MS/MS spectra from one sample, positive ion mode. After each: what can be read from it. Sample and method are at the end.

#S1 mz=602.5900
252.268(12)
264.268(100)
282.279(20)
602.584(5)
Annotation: Head-group and chain ions give ceramide: Cer 18:1;O2/22:1, C40H77NO3, [M+H-H2O]+. Observed at 62.4 min.
Annotated peaks: m/z 602.584 C40H76NO2+ precursor; m/z 282.279 C18H36NO+; m/z 264.268 C18H34N+; m/z 252.268 C17H34N+

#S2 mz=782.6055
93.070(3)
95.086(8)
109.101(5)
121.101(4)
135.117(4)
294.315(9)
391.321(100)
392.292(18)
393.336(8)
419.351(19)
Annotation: Ion formula C45H85NO7P+; adduct and structure open. Likely class: Glycerophospholipids. Observed at 62.5 min.
Annotated peaks: m/z 419.351 C27H47O3+; m/z 393.336 C25H45O3+; m/z 391.321 C25H43O3+; m/z 294.315 C20H40N+; m/z 109.101 C8H13+; m/z 95.086 C7H11+

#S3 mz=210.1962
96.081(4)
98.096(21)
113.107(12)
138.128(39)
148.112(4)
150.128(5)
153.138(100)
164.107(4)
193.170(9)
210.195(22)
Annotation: Ion C12H24N3+, likely [M+H]+ of C12H23N3; structure open. Observed at 62.7 min.
Annotated peaks: m/z 210.195 C12H24N3+ precursor; m/z 193.170 C12H21N2+; m/z 153.138 C9H17N2+; m/z 150.128 C10H16N+; m/z 138.128 C9H16N+; m/z 113.107 C6H13N2+; m/z 98.096 C6H12N+; m/z 96.081 C6H10N+

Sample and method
Sample origin: Homo sapiens
Acquired on: LTQ Orbitrap Velos
Treatment: mock infection
Time: 36 h
Material: primary human airway epithelial cells
Method: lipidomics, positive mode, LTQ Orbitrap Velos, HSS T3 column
Extract: MPLEx chloroform/methanol, organic phase
Title: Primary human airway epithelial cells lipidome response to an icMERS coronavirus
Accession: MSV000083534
